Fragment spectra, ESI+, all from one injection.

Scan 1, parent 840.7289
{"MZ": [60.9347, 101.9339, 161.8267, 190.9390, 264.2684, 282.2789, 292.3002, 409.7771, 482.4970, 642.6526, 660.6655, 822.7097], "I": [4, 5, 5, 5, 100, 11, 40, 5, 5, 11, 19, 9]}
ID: [M+H]+ of HexCer 44:1;O2, C50H97NO8 (rule-based lipid annotation).
Peaks:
- m/z 264.2684 C18H34N+
- m/z 282.2789 C18H36NO+
- m/z 292.3002 C20H38N+
- m/z 642.6526 C44H84NO+
- m/z 660.6655 C44H86NO2+

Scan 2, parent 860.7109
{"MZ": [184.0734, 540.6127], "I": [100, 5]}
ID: PC 41:0, C49H98NO8P, [M+H]+; phosphatidylcholine by its class-specific fragments.
Peaks:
- m/z 184.0734 C5H15NO4P+

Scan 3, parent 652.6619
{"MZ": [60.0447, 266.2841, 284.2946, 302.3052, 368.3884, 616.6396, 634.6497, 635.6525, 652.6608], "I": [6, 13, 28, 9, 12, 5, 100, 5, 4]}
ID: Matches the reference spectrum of Cer 42:0;O2: C42H85NO3, ion [M+H]+. Belongs to ceramide.
Peaks:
- m/z 266.2841 C18H36N+
- m/z 284.2946 C18H38NO+
- m/z 302.3052 C18H40NO2+
- m/z 368.3884 C24H50NO+
- m/z 616.6396 C42H82NO+ (2 H2O lost)
- m/z 634.6497 C42H84NO2+ (H2O lost)
- m/z 652.6608 C42H86NO3+ precursor

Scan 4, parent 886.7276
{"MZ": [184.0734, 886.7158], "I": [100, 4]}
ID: PC 43:1, C51H100NO8P, [M+H]+; phosphatidylcholine by its class-specific fragments. Sum composition; the individual chains are not resolved.
Peaks:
- m/z 184.0734 C5H15NO4P+
- m/z 886.7158 C51H101NO8P+ precursor

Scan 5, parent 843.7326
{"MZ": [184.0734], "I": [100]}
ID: [M+H]+ of SM 44:1;O2, C49H99N2O6P (rule-based lipid annotation). Only the total of carbons and double bonds is known.
Peaks:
- m/z 184.0734 C5H15NO4P+

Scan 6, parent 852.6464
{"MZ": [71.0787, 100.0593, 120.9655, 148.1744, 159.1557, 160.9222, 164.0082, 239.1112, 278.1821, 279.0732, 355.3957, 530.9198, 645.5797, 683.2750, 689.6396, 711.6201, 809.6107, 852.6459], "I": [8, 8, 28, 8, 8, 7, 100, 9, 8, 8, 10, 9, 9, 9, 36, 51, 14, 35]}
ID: [M+Na]+ of PE 42:1, C47H92NO8P. Another ion of the same compound would help confirm this.
Peaks:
- m/z 164.0082 C2H8NNaO4P+
- m/z 689.6396 C43H86NaO4+
- m/z 852.6459 C47H92NNaO8P+ precursor

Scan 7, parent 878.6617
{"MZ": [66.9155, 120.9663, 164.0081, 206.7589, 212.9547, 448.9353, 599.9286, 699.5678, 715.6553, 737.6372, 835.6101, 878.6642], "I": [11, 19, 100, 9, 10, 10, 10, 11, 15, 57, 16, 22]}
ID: Ion C49H94NNaO8P+, likely [M+Na]+ of C49H94NO8P; structure open. Likely class: Glycerophospholipids.
Peaks:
- m/z 164.0081 C2H8NNaO4P+
- m/z 715.6553 C45H88NaO4+
- m/z 878.6642 C49H94NNaO8P+ precursor

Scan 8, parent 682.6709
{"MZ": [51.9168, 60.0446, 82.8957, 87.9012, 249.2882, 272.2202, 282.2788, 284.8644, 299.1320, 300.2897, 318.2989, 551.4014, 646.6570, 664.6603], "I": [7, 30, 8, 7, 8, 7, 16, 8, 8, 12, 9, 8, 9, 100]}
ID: Ion C43H88NO4+, likely [M+H]+ of C43H87NO4; structure open. Likely class: Sphingolipids.
Peaks:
- m/z 60.0446 C2H6NO+
- m/z 282.2788 C18H36NO+
- m/z 300.2897 C18H38NO2+
- m/z 318.2989 C18H40NO3+
- m/z 664.6603 C43H86NO3+ (H2O lost)

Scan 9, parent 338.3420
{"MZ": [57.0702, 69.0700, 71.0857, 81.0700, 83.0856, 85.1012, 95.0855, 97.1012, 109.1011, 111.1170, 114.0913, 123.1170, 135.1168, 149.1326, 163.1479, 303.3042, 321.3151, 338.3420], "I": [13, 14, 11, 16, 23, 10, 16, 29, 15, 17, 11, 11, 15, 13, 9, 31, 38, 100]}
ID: Ion formula C22H44NO+; adduct and structure open. Likely class: Fatty Acyls. Possibly formed in the source.
Peaks:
- m/z 57.0702 C4H9+
- m/z 69.0700 C5H9+
- m/z 71.0857 C5H11+
- m/z 81.0700 C6H9+
- m/z 83.0856 C6H11+
- m/z 85.1012 C6H13+
- m/z 95.0855 C7H11+
- m/z 97.1012 C7H13+
- m/z 109.1011 C8H13+
- m/z 111.1170 C8H15+
- m/z 114.0913 C6H12NO+
- m/z 123.1170 C9H15+
- m/z 135.1168 C10H15+
- m/z 149.1326 C11H17+
- m/z 163.1479 C12H19+
- m/z 303.3042 C22H39+ (H2O + NH3 lost)
- m/z 321.3151 C22H41O+ (NH3 lost)
- m/z 338.3420 C22H44NO+ precursor

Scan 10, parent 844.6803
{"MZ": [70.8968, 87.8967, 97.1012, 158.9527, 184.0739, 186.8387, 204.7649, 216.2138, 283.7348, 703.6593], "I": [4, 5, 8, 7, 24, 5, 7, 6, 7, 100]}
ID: Ion formula C48H95NO8P+; adduct and structure open. Likely class: Glycerophospholipids.
Peaks:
- m/z 97.1012 C7H13+
- m/z 184.0739 C5H15NO4P+
- m/z 703.6593 C46H87O4+

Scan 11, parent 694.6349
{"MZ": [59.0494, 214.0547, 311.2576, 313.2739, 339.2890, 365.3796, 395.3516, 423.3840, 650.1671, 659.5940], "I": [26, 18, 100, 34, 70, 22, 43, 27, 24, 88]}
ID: diacylglycerol; DG 40:2; C43H80O5; [M+NH4]+.
Peaks:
- m/z 59.0494 C3H7O+
- m/z 311.2576 C19H35O3+
- m/z 313.2739 C19H37O3+
- m/z 339.2890 C21H39O3+
- m/z 395.3516 C25H47O3+
- m/z 423.3840 C27H51O3+

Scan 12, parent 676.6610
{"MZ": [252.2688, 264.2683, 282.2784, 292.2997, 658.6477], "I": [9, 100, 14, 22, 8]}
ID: Cer 18:1;O2/26:1, C44H85NO3, [M+H]+; ceramide by its class-specific fragments.
Peaks:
- m/z 252.2688 C17H34N+
- m/z 264.2683 C18H34N+
- m/z 282.2784 C18H36NO+
- m/z 292.2997 C20H38N+
- m/z 658.6477 C44H84NO2+ (H2O lost)

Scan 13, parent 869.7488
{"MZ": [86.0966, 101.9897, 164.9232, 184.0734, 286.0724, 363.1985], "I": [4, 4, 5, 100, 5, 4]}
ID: SM 46:2;O2, C51H101N2O6P, [M+H]+; sphingomyelin by its class-specific fragments.
Peaks:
- m/z 86.0966 C5H12N+
- m/z 184.0734 C5H15NO4P+

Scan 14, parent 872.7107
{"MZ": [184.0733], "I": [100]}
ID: Ion C50H99NO8P+, likely [M+H]+ of C50H98NO8P; structure open. Likely class: Glycerophospholipids.
Peaks:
- m/z 184.0733 C5H15NO4P+

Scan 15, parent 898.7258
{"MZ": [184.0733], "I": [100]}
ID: Ion C52H101NO8P+, likely [M+H]+ of C52H100NO8P; structure open. Likely class: Glycerophospholipids.
Peaks:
- m/z 184.0733 C5H15NO4P+

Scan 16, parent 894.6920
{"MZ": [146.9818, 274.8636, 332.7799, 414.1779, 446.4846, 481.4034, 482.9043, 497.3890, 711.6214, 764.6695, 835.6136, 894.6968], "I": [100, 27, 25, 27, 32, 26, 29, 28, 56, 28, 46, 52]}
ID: [M+Na]+ of PC 42:1, C50H98NO8P. Another ion of the same compound would help confirm this.
Peaks:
- m/z 146.9818 C2H5NaO4P+
- m/z 764.6695 C47H91NO4P+
- m/z 894.6968 C50H98NNaO8P+ precursor

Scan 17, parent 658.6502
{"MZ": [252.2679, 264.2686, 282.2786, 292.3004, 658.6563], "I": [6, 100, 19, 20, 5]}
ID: ceramide; Cer 18:1;O2/26:1; C44H85NO3; [M+H-H2O]+.
Peaks:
- m/z 252.2679 C17H34N+
- m/z 264.2686 C18H34N+
- m/z 282.2786 C18H36NO+
- m/z 292.3004 C20H38N+
- m/z 658.6563 C44H84NO2+ precursor

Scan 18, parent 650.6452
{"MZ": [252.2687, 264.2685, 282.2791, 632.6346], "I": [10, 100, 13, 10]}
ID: [M+H]+ of Cer 18:1;O2/24:0, C42H83NO3 (rule-based lipid annotation). Double-bond positions are not determined.
Peaks:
- m/z 252.2687 C17H34N+
- m/z 264.2685 C18H34N+
- m/z 282.2791 C18H36NO+
- m/z 632.6346 C42H82NO2+ (H2O lost)

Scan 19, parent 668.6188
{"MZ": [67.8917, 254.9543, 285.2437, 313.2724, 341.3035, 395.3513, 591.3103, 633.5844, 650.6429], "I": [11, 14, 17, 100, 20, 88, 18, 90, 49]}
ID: Head-group and chain ions give diacylglycerol: DG 16:0_22:1, C41H78O5, [M+NH4]+. Double-bond positions are not determined.
Peaks:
- m/z 285.2437 C17H33O3+
- m/z 313.2724 C19H37O3+
- m/z 395.3513 C25H47O3+
- m/z 633.5844 C41H77O4+ (H2O + NH3 lost)

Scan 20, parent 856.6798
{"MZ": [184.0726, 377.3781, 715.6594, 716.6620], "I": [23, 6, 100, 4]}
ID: Ion formula C49H95NO8P+; adduct and structure open. Likely class: Glycerophospholipids.
Peaks:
- m/z 184.0726 C5H15NO4P+
- m/z 377.3781 C26H49O+
- m/z 715.6594 C47H87O4+

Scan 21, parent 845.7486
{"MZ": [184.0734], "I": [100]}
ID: Lipid: SM 44:0;O2 (C49H101N2O6P, [M+H]+).
Peaks:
- m/z 184.0734 C5H15NO4P+

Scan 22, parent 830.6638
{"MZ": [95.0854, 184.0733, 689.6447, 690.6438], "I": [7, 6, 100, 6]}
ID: Ion formula C47H93NO8P+; adduct and structure open. Likely class: Glycerophospholipids.
Peaks:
- m/z 95.0854 C7H11+
- m/z 184.0733 C5H15NO4P+
- m/z 689.6447 C45H85O4+

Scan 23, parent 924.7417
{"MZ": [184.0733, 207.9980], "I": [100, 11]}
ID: [M+H]+ of PC 46:3, C54H102NO8P (rule-based lipid annotation). Sum composition; the individual chains are not resolved.
Peaks:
- m/z 184.0733 C5H15NO4P+

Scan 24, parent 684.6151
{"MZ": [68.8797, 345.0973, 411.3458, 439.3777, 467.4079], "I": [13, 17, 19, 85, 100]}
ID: triacylglycerol; TG 38:0; C41H78O6; [M+NH4]+. Sum composition; the individual chains are not resolved.
Peaks:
- m/z 411.3458 C25H47O4+
- m/z 439.3777 C27H51O4+
- m/z 467.4079 C29H55O4+

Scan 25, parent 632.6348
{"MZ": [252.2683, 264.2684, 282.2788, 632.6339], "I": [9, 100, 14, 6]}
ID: Cer 18:1;O2/24:0, C42H83NO3, [M+H-H2O]+; ceramide by its class-specific fragments.
Peaks:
- m/z 252.2683 C17H34N+
- m/z 264.2684 C18H34N+
- m/z 282.2788 C18H36NO+
- m/z 632.6339 C42H82NO2+ precursor

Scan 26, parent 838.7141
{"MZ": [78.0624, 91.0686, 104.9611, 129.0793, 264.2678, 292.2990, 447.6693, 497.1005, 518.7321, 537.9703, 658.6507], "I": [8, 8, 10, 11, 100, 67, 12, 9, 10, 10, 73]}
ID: Fragments are those of a hexosylceramide. Mass fits HexCer 44:2;O2, C50H95NO8, as [M+H]+. Sum composition; the individual chains are not resolved.
Peaks:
- m/z 264.2678 C18H34N+
- m/z 292.2990 C20H38N+
- m/z 658.6507 C44H84NO2+

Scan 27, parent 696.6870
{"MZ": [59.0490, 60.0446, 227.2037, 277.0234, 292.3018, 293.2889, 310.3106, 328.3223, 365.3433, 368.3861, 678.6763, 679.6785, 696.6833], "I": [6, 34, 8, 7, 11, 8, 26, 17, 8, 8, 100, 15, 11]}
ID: Ion C44H90NO4+, likely [M+H]+ of C44H89NO4; structure open. Likely class: Sphingolipids.
Peaks:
- m/z 59.0490 C3H7O+
- m/z 60.0446 C2H6NO+
- m/z 310.3106 C20H40NO+
- m/z 328.3223 C20H42NO2+
- m/z 678.6763 C44H88NO3+ (H2O lost)
- m/z 696.6833 C44H90NO4+ precursor

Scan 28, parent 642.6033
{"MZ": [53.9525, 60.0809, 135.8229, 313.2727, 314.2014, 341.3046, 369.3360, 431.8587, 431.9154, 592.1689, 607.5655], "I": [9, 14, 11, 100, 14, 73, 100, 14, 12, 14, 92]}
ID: Ion formula C39H80NO5+; adduct and structure open. Likely class: Glycerolipids.
Peaks:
- m/z 313.2727 C19H37O3+
- m/z 341.3046 C21H41O3+
- m/z 369.3360 C23H45O3+
- m/z 607.5655 C39H75O4+ (H2O + NH3 lost)

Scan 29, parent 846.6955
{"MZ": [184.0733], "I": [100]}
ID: [M+H]+ of PC 40:0, C48H96NO8P.
Peaks:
- m/z 184.0733 C5H15NO4P+

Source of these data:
Source: Homo sapiens
Acquired on: Thermo Q Exactive Orbitrap
Study design: Lipidomics of prostate cancer 22Rv1 cells comparing control with two CRISPR knockouts of THEM6, a gene linked to treatment resistance and lipid homeostasis. Each cell line was extracted in three biological replicates with three technical injections each.
Preparation in this study: Monophasic extraction from cell plates with butanol-methanol 1:1; reversed-phase Acquity CSH C18 (100 x 2.1 mm, 1.7 um) LC, Thermo Q Exactive Orbitrap, positive mode.
Extract: butanol-methanol 1:1
Genotype: THEM6 knockout 1 (CRISPR)
Strain: 22Rv1
Material: prostate cancer cells
Title: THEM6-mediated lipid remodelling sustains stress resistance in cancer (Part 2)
